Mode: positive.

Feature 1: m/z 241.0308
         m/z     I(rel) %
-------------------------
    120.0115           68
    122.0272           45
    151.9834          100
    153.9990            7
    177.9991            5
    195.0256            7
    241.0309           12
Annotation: [M+H]+ of Cystine (C6H12N2O4S2); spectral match. NC(CSSCC(N)C(=O)O)C(=O)O. Observed at 28 s.
Annotated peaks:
m/z 120.0115 C3H6NO2S+ (loss of C3H7NO2S)
m/z 122.0272 C3H8NO2S+ (loss of C3H5NO2S)
m/z 151.9834 C3H6NO2S2+ (loss of C3H7NO2)
m/z 153.9990 C3H8NO2S2+ (loss of C3H5NO2)
m/z 177.9991 C5H8NO2S2+ (loss of CH5NO2)
m/z 195.0256 C5H11N2O2S2+ (loss of CH2O2)
m/z 241.0309 precursor

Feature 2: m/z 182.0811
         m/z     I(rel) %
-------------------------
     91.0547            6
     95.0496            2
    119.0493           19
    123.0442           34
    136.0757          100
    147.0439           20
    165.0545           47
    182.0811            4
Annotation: C9H11NO3, seen as [M+H]+. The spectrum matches Tyrosine, NC(Cc1ccc(O)cc1)C(=O)O (MSI level 2). A positional isomer or stereoisomer could give the same spectrum. Observed at 32 s.
Annotated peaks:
m/z 91.0547 C7H7+ (loss of C2H5NO3)
m/z 95.0496 C6H7O+ (loss of C3H5NO2)
m/z 119.0493 C8H7O+ (loss of CH5NO2)
m/z 123.0442 C7H7O2+ (loss of C2H5NO)
m/z 136.0757 C8H10NO+ (loss of CH2O2)
m/z 147.0439 C9H7O2+ (loss of H2O + NH3)
m/z 165.0545 C9H9O3+ (loss of NH3)
m/z 182.0811 precursor

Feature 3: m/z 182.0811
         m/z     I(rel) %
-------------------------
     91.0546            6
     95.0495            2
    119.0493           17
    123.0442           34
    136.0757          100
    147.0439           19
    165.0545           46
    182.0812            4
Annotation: Neutral formula C9H11NO3 ([M+H]+); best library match Tyrosine, SMILES NC(Cc1ccc(O)cc1)C(=O)O. Observed at 37 s.
Annotated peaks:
m/z 91.0546 C7H7+ (loss of C2H5NO3)
m/z 95.0495 C6H7O+ (loss of C3H5NO2)
m/z 119.0493 C8H7O+ (loss of CH5NO2)
m/z 123.0442 C7H7O2+ (loss of C2H5NO)
m/z 136.0757 C8H10NO+ (loss of CH2O2)
m/z 147.0439 C9H7O2+ (loss of H2O + NH3)
m/z 165.0545 C9H9O3+ (loss of NH3)
m/z 182.0812 precursor

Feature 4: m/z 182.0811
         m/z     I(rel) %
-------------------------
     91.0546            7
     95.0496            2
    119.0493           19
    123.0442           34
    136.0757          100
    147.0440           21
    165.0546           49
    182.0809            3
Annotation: Neutral formula C9H11NO3 ([M+H]+); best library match Tyrosine, SMILES NC(Cc1ccc(O)cc1)C(=O)O. Regioisomers cannot be ruled out by MS2. Observed at 43 s.
Annotated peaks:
m/z 91.0546 C7H7+ (loss of C2H5NO3)
m/z 95.0496 C6H7O+ (loss of C3H5NO2)
m/z 119.0493 C8H7O+ (loss of CH5NO2)
m/z 123.0442 C7H7O2+ (loss of C2H5NO)
m/z 136.0757 C8H10NO+ (loss of CH2O2)
m/z 147.0440 C9H7O2+ (loss of H2O + NH3)
m/z 165.0546 C9H9O3+ (loss of NH3)
m/z 182.0809 precursor

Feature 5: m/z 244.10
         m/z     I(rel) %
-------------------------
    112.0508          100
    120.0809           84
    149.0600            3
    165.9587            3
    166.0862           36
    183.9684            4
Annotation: No confident match or formula. Observed at 54 s.

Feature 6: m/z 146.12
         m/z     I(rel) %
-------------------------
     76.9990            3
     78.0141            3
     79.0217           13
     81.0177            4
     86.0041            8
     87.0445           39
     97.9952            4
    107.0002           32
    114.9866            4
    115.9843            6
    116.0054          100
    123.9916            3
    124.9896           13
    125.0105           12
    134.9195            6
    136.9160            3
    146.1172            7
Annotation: Not annotated. Observed at 59 s.

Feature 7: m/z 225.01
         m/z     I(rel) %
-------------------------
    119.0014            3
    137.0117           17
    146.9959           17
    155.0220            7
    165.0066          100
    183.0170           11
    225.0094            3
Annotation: Putatively Mafenide (C7H10N2O2S, [M+K]+): NCc1ccc(S(N)(=O)=O)cc1. Observed at 75 s.
Annotated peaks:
m/z 119.0014 C4H4KN2+ (loss of C3H6O2S)
m/z 137.0117 C4H6KN2O+ (loss of C3H4OS)
m/z 146.9959 C5H4KN2O+ (loss of C2H6OS)
m/z 155.0220 C4H8KN2O2+ (loss of C3H2S)
m/z 165.0066 C5H6KN2O2+ (loss of C2H4S)
m/z 225.0094 precursor

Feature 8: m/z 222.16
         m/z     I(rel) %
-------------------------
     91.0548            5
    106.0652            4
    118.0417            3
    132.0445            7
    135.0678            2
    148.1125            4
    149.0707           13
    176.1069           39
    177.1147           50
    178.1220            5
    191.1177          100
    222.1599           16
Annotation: Procarbazine, C12H19N3O, [M+H]+, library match (level 2). SMILES CNNCc1ccc(C(=O)NC(C)C)cc1 Regioisomers cannot be ruled out by MS2. Observed at 96 s.
Annotated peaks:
m/z 91.0548 C7H7+ benzyl/tropylium
m/z 106.0652 C7H8N+ (loss of C5H12N2O)
m/z 148.1125 C10H14N+ (loss of C2H6N2O)
m/z 149.0707 C8H9N2O+ (loss of C4H11N)
m/z 176.1069 C11H14NO+ (loss of CH6N2)
m/z 178.1220 C11H16NO+ (loss of CH4N2)
m/z 191.1177 C11H15N2O+ (loss of CH5N)
m/z 222.1599 precursor

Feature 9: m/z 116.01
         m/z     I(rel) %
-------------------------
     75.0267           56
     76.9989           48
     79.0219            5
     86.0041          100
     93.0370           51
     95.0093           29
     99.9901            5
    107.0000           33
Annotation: No annotation. Observed at 101 s.

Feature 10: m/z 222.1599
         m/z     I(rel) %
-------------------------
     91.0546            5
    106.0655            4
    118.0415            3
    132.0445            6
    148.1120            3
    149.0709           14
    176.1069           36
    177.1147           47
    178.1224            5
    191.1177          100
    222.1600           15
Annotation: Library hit: Procarbazine; C12H19N3O; [M+H]+; CNNCc1ccc(C(=O)NC(C)C)cc1. Observed at 102 s.
Annotated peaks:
m/z 91.0546 C7H7+ benzyl/tropylium
m/z 106.0655 C7H8N+ (loss of C5H12N2O)
m/z 148.1120 C10H14N+ (loss of C2H6N2O)
m/z 149.0709 C8H9N2O+ (loss of C4H11N)
m/z 176.1069 C11H14NO+ (loss of CH6N2)
m/z 178.1224 C11H16NO+ (loss of CH4N2)
m/z 191.1177 C11H15N2O+ (loss of CH5N)
m/z 222.1600 precursor

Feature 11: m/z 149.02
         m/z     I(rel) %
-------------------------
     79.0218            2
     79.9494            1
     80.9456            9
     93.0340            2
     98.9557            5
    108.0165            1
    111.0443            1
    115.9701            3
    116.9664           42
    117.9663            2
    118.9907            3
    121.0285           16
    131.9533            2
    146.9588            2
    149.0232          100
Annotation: No confident match or formula. Observed at 104 s.

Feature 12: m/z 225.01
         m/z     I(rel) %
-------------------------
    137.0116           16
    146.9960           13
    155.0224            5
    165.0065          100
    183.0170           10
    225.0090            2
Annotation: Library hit: Mafenide; C7H10N2O2S; [M+K]+; NCc1ccc(S(N)(=O)=O)cc1. No standard was run, so an isomer is possible. Observed at 107 s.
Annotated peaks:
m/z 137.0116 C4H6KN2O+ (loss of C3H4OS)
m/z 146.9960 C5H4KN2O+ (loss of C2H6OS)
m/z 155.0224 C4H8KN2O2+ (loss of C3H2S)
m/z 165.0065 C5H6KN2O2+ (loss of C2H4S)
m/z 225.0090 precursor

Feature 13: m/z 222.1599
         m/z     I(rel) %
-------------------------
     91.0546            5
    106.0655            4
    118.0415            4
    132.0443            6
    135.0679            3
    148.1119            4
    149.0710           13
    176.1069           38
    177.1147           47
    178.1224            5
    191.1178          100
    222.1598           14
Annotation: [M+H]+, C12H19N3O, C(C)(C)NC(=O)c1ccc(CNNC)cc1, Procarbazine [level 2]. Observed at 107 s.
Annotated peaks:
m/z 91.0546 C7H7+ benzyl/tropylium
m/z 106.0655 C7H8N+ (loss of C5H12N2O)
m/z 148.1119 C10H14N+ (loss of C2H6N2O)
m/z 149.0710 C8H9N2O+ (loss of C4H11N)
m/z 176.1069 C11H14NO+ (loss of CH6N2)
m/z 178.1224 C11H16NO+ (loss of CH4N2)
m/z 191.1178 C11H15N2O+ (loss of CH5N)
m/z 222.1598 precursor

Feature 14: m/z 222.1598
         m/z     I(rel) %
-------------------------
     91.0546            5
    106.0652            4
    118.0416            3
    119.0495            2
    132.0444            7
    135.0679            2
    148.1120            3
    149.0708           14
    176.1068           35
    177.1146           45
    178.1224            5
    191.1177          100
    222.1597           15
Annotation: Neutral formula C12H19N3O ([M+H]+); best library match Procarbazine, SMILES CNNCc1ccc(C(=O)NC(C)C)cc1. Observed at 119 s.
Annotated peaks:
m/z 91.0546 C7H7+ benzyl/tropylium
m/z 106.0652 C7H8N+ (loss of C5H12N2O)
m/z 119.0495 C8H7O+ (loss of C4H13N3)
m/z 148.1120 C10H14N+ (loss of C2H6N2O)
m/z 149.0708 C8H9N2O+ (loss of C4H11N)
m/z 176.1068 C11H14NO+ (loss of CH6N2)
m/z 178.1224 C11H16NO+ (loss of CH4N2)
m/z 191.1177 C11H15N2O+ (loss of CH5N)
m/z 222.1597 precursor

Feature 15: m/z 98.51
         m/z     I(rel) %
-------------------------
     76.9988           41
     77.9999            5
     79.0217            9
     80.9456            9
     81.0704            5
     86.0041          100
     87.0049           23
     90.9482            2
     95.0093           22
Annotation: Unknown. Observed at 128 s.

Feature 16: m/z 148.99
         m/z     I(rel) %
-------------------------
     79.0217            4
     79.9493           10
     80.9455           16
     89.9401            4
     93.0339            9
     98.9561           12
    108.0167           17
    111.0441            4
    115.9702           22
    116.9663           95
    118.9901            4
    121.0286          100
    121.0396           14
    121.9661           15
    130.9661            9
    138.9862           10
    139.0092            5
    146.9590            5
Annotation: No annotation. Observed at 138 s.

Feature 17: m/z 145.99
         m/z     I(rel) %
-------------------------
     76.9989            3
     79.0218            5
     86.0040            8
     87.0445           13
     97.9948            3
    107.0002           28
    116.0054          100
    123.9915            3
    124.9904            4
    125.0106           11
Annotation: Unknown. Observed at 151 s.

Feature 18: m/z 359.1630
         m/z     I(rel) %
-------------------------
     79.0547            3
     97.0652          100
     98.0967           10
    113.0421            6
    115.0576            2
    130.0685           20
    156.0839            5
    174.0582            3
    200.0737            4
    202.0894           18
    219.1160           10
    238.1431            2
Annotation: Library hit: Cilastatin; C16H26N2O5S; [M+H]+; CC1(C)CC1C(=O)NC(=CCCCCSCC(N)C(=O)O)C(=O)O. The spectrum does not separate it from CC1(C)CC1C(=O)N=C(CCCCCSCC(N)C(=O)O)C(=O)O. Observed at 186 s.
Annotated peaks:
m/z 79.0547 C6H7+
m/z 97.0652 C6H9O+
m/z 98.0967 C6H12N+
m/z 113.0421 C6H9S+
m/z 115.0576 C6H11S+
m/z 130.0685 C6H12NS+
m/z 156.0839 C8H14NS+
m/z 174.0582 C7H12NO2S+ (loss of C9H15NO3)
m/z 200.0737 C9H14NO2S+ (loss of C7H13NO3)
m/z 202.0894 C9H16NO2S+ (loss of C7H11NO3)
m/z 219.1160 C9H19N2O2S+ (loss of C7H8O3)
m/z 238.1431 C13H20NO3+ (loss of C3H7NO2S)

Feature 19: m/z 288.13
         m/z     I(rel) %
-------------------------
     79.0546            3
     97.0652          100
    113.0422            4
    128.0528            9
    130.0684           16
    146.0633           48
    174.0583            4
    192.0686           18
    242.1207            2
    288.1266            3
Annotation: Not annotated. Observed at 194 s.

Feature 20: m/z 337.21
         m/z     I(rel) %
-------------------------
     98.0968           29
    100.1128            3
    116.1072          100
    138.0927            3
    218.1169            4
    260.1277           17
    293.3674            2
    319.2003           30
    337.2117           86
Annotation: [M+H]+ of Acebutolol (C18H28N2O4); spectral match. c1cc(OCC(O)CNC(C)C)c(C(C)=O)cc1NC(=O)CCC Regioisomers cannot be ruled out by MS2. Observed at 201 s.
Annotated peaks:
m/z 98.0968 C6H12N+
m/z 116.1072 C6H14NO+
m/z 218.1169 C13H16NO2+ (loss of C5H13NO2)
m/z 260.1277 C15H18NO3+ (loss of C3H11NO)
m/z 319.2003 C18H27N2O3+ (loss of H2O)
m/z 337.2117 precursor

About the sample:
MS platform: Q Exactive
Sample metadata: run type: standard; dose: 10 uM; material: mixture of 137 standard compounds; method: Q Exactive
Project: 137 Standarts QE No Background
Keywords: Calibration Curve, 137 Standards
MassIVE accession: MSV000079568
